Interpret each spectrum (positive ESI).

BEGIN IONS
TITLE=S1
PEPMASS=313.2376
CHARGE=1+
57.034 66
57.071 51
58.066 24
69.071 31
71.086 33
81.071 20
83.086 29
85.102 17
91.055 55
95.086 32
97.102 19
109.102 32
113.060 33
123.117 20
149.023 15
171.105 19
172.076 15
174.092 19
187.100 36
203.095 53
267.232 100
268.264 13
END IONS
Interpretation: C18H33O4+; most likely C18H32O4 as [M+H]+. No structure assigned. Elutes at 34.5 min.
Fragment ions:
  267.232 = C17H31O2+ (loss of CH2O2)
  123.117 = C9H15+ (loss of C9H18O4)
  113.060 = C6H9O2+
  109.102 = C8H13+
  97.102 = C7H13+
  95.086 = C7H11+
  91.055 = C7H7+
  85.102 = C6H13+
  83.086 = C6H11+
  81.071 = C6H9+
  71.086 = C5H11+
  69.071 = C5H9+
  57.071 = C4H9+
  57.034 = C3H5O+

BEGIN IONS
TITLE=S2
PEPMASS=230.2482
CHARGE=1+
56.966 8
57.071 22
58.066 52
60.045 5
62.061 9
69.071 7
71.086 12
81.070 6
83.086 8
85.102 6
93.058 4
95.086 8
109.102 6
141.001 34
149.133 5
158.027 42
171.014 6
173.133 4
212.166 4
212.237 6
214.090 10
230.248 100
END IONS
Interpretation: The ion is C14H32NO+. Elutes at 34.6 min.
Fragment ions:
  230.248 = C14H32NO+ precursor
  212.237 = C14H30N+ (loss of H2O)
  109.102 = C8H13+ (loss of C6H19NO)
  95.086 = C7H11+ (loss of C7H21NO)
  85.102 = C6H13+ (loss of C8H19NO)
  83.086 = C6H11+ (loss of C8H21NO)
  81.070 = C6H9+ (loss of C8H23NO)
  71.086 = C5H11+ (loss of C9H21NO)
  69.071 = C5H9+ (loss of C9H23NO)
  57.071 = C4H9+ (loss of C10H23NO)

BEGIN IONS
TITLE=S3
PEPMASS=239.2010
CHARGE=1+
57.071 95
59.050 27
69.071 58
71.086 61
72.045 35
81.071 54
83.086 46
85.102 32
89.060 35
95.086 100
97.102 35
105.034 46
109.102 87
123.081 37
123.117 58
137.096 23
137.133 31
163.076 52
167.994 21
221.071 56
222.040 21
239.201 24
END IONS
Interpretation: The ion is C15H27O2+. Elutes at 34.6 min.
Fragment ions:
  239.201 = C15H27O2+ precursor
  137.133 = C10H17+ (loss of C5H10O2)
  137.096 = C9H13O+ (loss of C6H14O)
  123.117 = C9H15+ (loss of C6H12O2)
  123.081 = C8H11O+ (loss of C7H16O)
  109.102 = C8H13+ (loss of C7H14O2)
  97.102 = C7H13+ (loss of C8H14O2)
  95.086 = C7H11+ (loss of C8H16O2)
  85.102 = C6H13+ (loss of C9H14O2)
  83.086 = C6H11+ (loss of C9H16O2)
  81.071 = C6H9+ (loss of C9H18O2)
  71.086 = C5H11+ (loss of C10H16O2)
  69.071 = C5H9+ (loss of C10H18O2)
  59.050 = C3H7O+ (loss of C12H20O)
  57.071 = C4H9+ (loss of C11H18O2)

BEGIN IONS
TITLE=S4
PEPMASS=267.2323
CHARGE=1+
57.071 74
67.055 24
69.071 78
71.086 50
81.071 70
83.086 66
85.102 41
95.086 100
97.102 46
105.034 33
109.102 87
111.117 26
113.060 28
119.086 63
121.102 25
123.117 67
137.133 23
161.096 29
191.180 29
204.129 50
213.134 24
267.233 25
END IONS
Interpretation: The ion is C17H31O2+. Possibly an in-source product of S1. Elutes at 34.6 min.
Fragment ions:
  267.233 = C17H31O2+ precursor
  191.180 = C14H23+ (loss of C3H8O2)
  137.133 = C10H17+ (loss of C7H14O2)
  123.117 = C9H15+ (loss of C8H16O2)
  121.102 = C9H13+ (loss of C8H18O2)
  119.086 = C9H11+ (loss of C8H20O2)
  113.060 = C6H9O2+ (loss of C11H22)
  111.117 = C8H15+ (loss of C9H16O2)
  109.102 = C8H13+ (loss of C9H18O2)
  97.102 = C7H13+ (loss of C10H18O2)
  95.086 = C7H11+ (loss of C10H20O2)
  85.102 = C6H13+ (loss of C11H18O2)
  83.086 = C6H11+ (loss of C11H20O2)
  81.071 = C6H9+ (loss of C11H22O2)
  71.086 = C5H11+ (loss of C12H20O2)
  69.071 = C5H9+ (loss of C12H22O2)
  67.055 = C5H7+
  57.071 = C4H9+

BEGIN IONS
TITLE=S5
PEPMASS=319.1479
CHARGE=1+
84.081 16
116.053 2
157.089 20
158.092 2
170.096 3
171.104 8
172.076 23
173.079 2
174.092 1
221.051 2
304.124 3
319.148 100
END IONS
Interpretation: The ion is C17H23N2O2S+. Elutes at 34.6 min.
Fragment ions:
  319.148 = C17H23N2O2S+ precursor
  304.124 = C16H20N2O2S+•
  221.051 = C11H11NO2S+•
  172.076 = C11H10NO+ (loss of C6H13NOS)
  157.089 = C11H11N+•
  116.053 = C5H10NS+
  84.081 = C5H10N+

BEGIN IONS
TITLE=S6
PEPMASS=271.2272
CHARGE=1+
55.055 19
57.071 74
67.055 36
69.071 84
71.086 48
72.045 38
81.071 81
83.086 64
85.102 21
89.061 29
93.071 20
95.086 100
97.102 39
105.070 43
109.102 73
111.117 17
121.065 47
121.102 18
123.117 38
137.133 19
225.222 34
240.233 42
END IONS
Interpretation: The ion is C16H31O3+. Elutes at 34.7 min.
Fragment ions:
  225.222 = C15H29O+ (loss of CH2O2)
  137.133 = C10H17+ (loss of C6H14O3)
  123.117 = C9H15+ (loss of C7H16O3)
  121.102 = C9H13+ (loss of C7H18O3)
  121.065 = C8H9O+ (loss of C8H22O2)
  111.117 = C8H15+ (loss of C8H16O3)
  109.102 = C8H13+ (loss of C8H18O3)
  105.070 = C8H9+ (loss of C8H22O3)
  97.102 = C7H13+ (loss of C9H18O3)
  95.086 = C7H11+ (loss of C9H20O3)
  93.071 = C7H9+ (loss of C9H22O3)
  85.102 = C6H13+ (loss of C10H18O3)
  83.086 = C6H11+ (loss of C10H20O3)
  81.071 = C6H9+ (loss of C10H22O3)
  71.086 = C5H11+
  69.071 = C5H9+
  67.055 = C5H7+
  57.071 = C4H9+
  55.055 = C4H7+

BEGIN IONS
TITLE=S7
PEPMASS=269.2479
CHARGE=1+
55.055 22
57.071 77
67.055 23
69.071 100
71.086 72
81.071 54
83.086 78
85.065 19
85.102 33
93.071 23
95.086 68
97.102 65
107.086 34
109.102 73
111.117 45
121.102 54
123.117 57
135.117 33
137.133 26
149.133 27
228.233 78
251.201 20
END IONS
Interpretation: The ion is C17H33O2+. Elutes at 34.7 min.
Fragment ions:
  137.133 = C10H17+ (loss of C7H16O2)
  135.117 = C10H15+ (loss of C7H18O2)
  123.117 = C9H15+ (loss of C8H18O2)
  121.102 = C9H13+ (loss of C8H20O2)
  111.117 = C8H15+ (loss of C9H18O2)
  109.102 = C8H13+ (loss of C9H20O2)
  107.086 = C8H11+ (loss of C9H22O2)
  97.102 = C7H13+ (loss of C10H20O2)
  95.086 = C7H11+ (loss of C10H22O2)
  93.071 = C7H9+ (loss of C10H24O2)
  85.102 = C6H13+ (loss of C11H20O2)
  85.065 = C5H9O+ (loss of C12H24O)
  83.086 = C6H11+ (loss of C11H22O2)
  81.071 = C6H9+ (loss of C11H24O2)
  71.086 = C5H11+ (loss of C12H22O2)
  69.071 = C5H9+
  67.055 = C5H7+
  57.071 = C4H9+
  55.055 = C4H7+

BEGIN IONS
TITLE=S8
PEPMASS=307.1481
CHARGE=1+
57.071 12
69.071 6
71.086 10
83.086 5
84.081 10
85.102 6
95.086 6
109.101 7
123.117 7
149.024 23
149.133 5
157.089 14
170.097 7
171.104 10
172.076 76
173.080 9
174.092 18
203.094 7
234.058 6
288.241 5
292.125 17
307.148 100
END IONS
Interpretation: C16H23N2O2S+; most likely C16H22N2O2S as [M+H]+. No structure assigned. Elutes at 34.7 min.
Fragment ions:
  307.148 = C16H23N2O2S+ precursor
  292.125 = C15H20N2O2S+•
  172.076 = C11H10NO+ (loss of C5H13NOS)
  157.089 = C11H11N+•
  149.133 = C11H17+ (loss of C5H6N2O2S)
  123.117 = C9H15+ (loss of C7H8N2O2S)
  109.101 = C8H13+ (loss of C8H10N2O2S)
  95.086 = C7H11+
  85.102 = C6H13+
  84.081 = C5H10N+
  83.086 = C6H11+
  71.086 = C5H11+
  69.071 = C5H9+
  57.071 = C4H9+

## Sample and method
Source given for the study: environmental samples
Study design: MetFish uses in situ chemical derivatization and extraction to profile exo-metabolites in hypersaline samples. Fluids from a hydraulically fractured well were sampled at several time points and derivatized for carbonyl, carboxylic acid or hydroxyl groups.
Method: amino acid targeted analysis
Material: fracking fluid
Data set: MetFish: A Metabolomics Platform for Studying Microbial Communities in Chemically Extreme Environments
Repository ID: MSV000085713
